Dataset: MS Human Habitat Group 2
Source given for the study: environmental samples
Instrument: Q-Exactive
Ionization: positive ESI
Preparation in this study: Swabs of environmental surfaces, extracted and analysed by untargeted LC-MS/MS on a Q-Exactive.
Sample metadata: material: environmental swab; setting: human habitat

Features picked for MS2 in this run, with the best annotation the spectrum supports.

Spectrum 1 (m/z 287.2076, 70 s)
	mass 86.0979 intensity 8
	mass 99.0446 intensity 6 ion C5H7O2+
	mass 112.0873 intensity 6 ion C5H10N3+
	mass 114.1027 intensity 12 ion C5H12N3+
	mass 116.0708 intensity 9 ion C5H10NO2+
	mass 130.0991 intensity 15
	mass 158.0923 intensity 8 ion C6H12N3O2+
	mass 182.1539 intensity 47 ion C11H20NO+
	mass 183.1571 intensity 7
	mass 184.1695 intensity 21 ion C11H22NO+
	mass 228.1592 intensity 16 ion C12H22NO3+ (CH5N3 lost)
	mass 252.1702 intensity 5 ion C13H22N3O2+ (H2O + NH3 lost)
	mass 270.1808 intensity 12 ion C13H24N3O3+ (NH3 lost)
	mass 287.2074 intensity 100 ion precursor
Interpretation: Tentative composition C13H27N4O3+. Estimated probability 0.57.

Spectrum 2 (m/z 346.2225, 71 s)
	mass 81.0704 intensity 5 ion C6H9+
	mass 84.0813 intensity 4
	mass 102.0917 intensity 100 ion C5H12NO+
	mass 103.0949 intensity 7
	mass 123.1169 intensity 19 ion C9H15+
	mass 124.1203 intensity 2
	mass 128.1070 intensity 4 ion C7H14NO+
	mass 145.0495 intensity 5 ion C6H9O4+
	mass 184.1694 intensity 2
	mass 346.2220 intensity 52 ion precursor
Interpretation: Likely formula C17H31NO6 ([M+H]+, ion C17H32NO6+). Estimated probability 0.99.
Candidates for C17H31NO6 [M+H]+, with the chance of each: CC1(C)CC(OC(=O)CCC(=O)OCCO)CC(C)(C)N1CCO (in silico): 16%; CC1(C)CC(OCCOC(=O)CCC(=O)O)CC(C)(C)N1CCO (in silico): 5%; something else: 79%

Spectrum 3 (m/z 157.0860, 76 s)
	mass 81.0704 intensity 9 ion C6H9+ (C2H4O3 lost)
	mass 93.0704 intensity 32 ion C7H9+ (CH2O2 + H2O lost)
	mass 95.0860 intensity 20 ion C7H11+ (CH2O3 lost)
	mass 97.0080 intensity 11
	mass 97.0652 intensity 100 ion C6H9O+ (C2H4O2 lost)
	mass 106.9923 intensity 15
	mass 111.0807 intensity 37 ion C7H11O+ (CH2O2 lost)
	mass 123.0806 intensity 10
	mass 125.0026 intensity 30
	mass 128.9508 intensity 15
	mass 139.0753 intensity 25 ion C8H11O2+ (H2O lost)
	mass 141.0909 intensity 18
	mass 146.9614 intensity 11
	mass 157.0859 intensity 29 ion precursor
Interpretation: Composition C8H13O3+; not identified further. Estimated probability 0.99.

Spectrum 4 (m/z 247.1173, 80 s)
	mass 81.0704 intensity 30 ion C6H9+
	mass 85.0654 intensity 17 ion C5H9O+
	mass 109.0651 intensity 52 ion C7H9O+
	mass 111.0808 intensity 14 ion C7H11O+
	mass 113.0600 intensity 26 ion C6H9O2+
	mass 117.0548 intensity 47 ion C5H9O3+
	mass 127.0756 intensity 18 ion C7H11O2+
	mass 131.0704 intensity 14 ion C6H11O3+
	mass 137.0597 intensity 100 ion C8H9O2+
	mass 155.0702 intensity 28 ion C8H11O3+ (C3H8O3 lost)
	mass 167.1066 intensity 17 ion C10H15O2+ (CH4O4 lost)
	mass 173.0807 intensity 36 ion C8H13O4+ (C3H6O2 lost)
	mass 213.0762 intensity 14 ion C10H13O5+ (CH6O lost)
	mass 247.1174 intensity 20 ion precursor
Interpretation: Likely formula C11H18O6 ([M+H]+, ion C11H19O6+). Estimated probability 0.71.

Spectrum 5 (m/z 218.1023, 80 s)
	mass 87.0446 intensity 81 ion C4H7O2+
	mass 100.0397 intensity 28 ion C4H6NO2+
	mass 101.0237 intensity 70 ion C4H5O3+
	mass 118.0865 intensity 43 ion C5H12NO2+
	mass 125.0598 intensity 18 ion C7H9O2+ (C2H7NO3 lost)
	mass 142.0863 intensity 27 ion C7H12NO2+ (C2H4O3 lost)
	mass 154.0861 intensity 100 ion C8H12NO2+ (CH2O2 + H2O lost)
	mass 154.1225 intensity 80
	mass 167.0817 intensity 32
	mass 172.0992 intensity 65
	mass 172.1330 intensity 84
	mass 185.0949 intensity 18
	mass 200.0914 intensity 41 ion C9H14NO4+ (H2O lost)
	mass 200.1280 intensity 19
Interpretation: Composition C9H16NO5+; not identified further. Estimated probability 0.96.
Candidates for C9H15NO5 [M+H]+, with the chance of each: 2-(3-carboxypropanoylamino)-3-methylbutanoic acid, CC(C)C(NC(=O)CCC(=O)O)C(=O)O: 38%; N-(3-carboxypropanoyl)-norvaline, CCCC(NC(=O)CCC(=O)O)C(=O)O: 4%; something else: 58%

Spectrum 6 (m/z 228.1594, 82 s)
	mass 85.0654 intensity 13 ion C5H9O+
	mass 86.0970 intensity 18 ion C5H12N+
	mass 95.0860 intensity 11 ion C7H11+
	mass 100.1125 intensity 71 ion C6H14N+
	mass 109.0651 intensity 15 ion C7H9O+
	mass 116.0708 intensity 27 ion C5H10NO2+
	mass 123.0806 intensity 100
	mass 137.0598 intensity 13
	mass 151.0753 intensity 18 ion C9H11O2+ (C3H11NO lost)
	mass 165.0909 intensity 77 ion C10H13O2+ (C2H9NO lost)
	mass 184.0995 intensity 21
	mass 209.1680 intensity 14
	mass 211.1127 intensity 10
	mass 212.0916 intensity 40
Interpretation: Composition C12H22NO3+; not identified further. Estimated probability 0.99.

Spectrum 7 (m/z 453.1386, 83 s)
	mass 85.0290 intensity 18 ion C4H5O2+
	mass 97.0289 intensity 7 ion C5H5O2+
	mass 109.0299 intensity 3
	mass 123.0442 intensity 48 ion C7H7O2+
	mass 124.0489 intensity 4
	mass 127.0393 intensity 5 ion C6H7O3+
	mass 139.0389 intensity 100 ion C7H7O3+
	mass 140.0440 intensity 7
	mass 147.0439 intensity 14 ion C9H7O2+
	mass 151.0413 intensity 4
	mass 165.0546 intensity 16 ion C9H9O3+
	mass 213.1266 intensity 12 ion C15H17O+
	mass 273.0807 intensity 5 ion C8H17O10+
	mass 291.0865 intensity 14 ion C15H15O6+
Interpretation: Likely formula C21H24O11 ([M+H]+, ion C21H25O11+). Estimated probability 0.98.
Candidates for C21H24O11 [M+H]+, with the chance of each: Catechin 7-O-glucopyranoside, OCC1OC(Oc2cc(O)c3c(c2)OC(c2ccc(O)c(O)c2)C(O)C3)C(O)C(O)C1O: 50%; Catechin-5-O-glucoside, OCC1OC(Oc2cc(O)cc3c2CC(O)C(c2ccc(O)c(O)c2)O3)C(O)C(O)C1O: 17%; Catechin 4'-O-glucopyranoside, OCC1OC(Oc2ccc(C3Oc4cc(O)cc(O)c4CC3O)cc2O)C(O)C(O)C1O: 7%; Catechin 3'-glucoside, OCC1OC(Oc2cc(C3Oc4cc(O)cc(O)c4CC3O)ccc2O)C(O)C(O)C1O: 5%; something else: 21%

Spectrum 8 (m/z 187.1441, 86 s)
	mass 79.0548 intensity 5 ion C6H7+
	mass 81.0704 intensity 7 ion C6H9+
	mass 93.0703 intensity 5 ion C7H9+ (C2H10N2O2 lost)
	mass 99.0808 intensity 6 ion C6H11O+ (C3H8N2O lost)
	mass 107.0858 intensity 11 ion C8H11+ (CH8N2O2 lost)
	mass 123.0806 intensity 7
	mass 124.1122 intensity 16 ion C8H14N+ (CH5NO2 lost)
	mass 125.0977 intensity 7
	mass 127.0755 intensity 5 ion C7H11O2+ (C2H8N2 lost)
	mass 141.0928 intensity 4
	mass 152.1069 intensity 6 ion C9H14NO+ (H2O + NH3 lost)
	mass 169.1334 intensity 13 ion C9H17N2O+ (H2O lost)
	mass 170.1174 intensity 30 ion C9H16NO2+ (NH3 lost)
	mass 187.1440 intensity 100 ion precursor
Interpretation: Tentative composition C9H19N2O2+. Estimated probability 0.85.
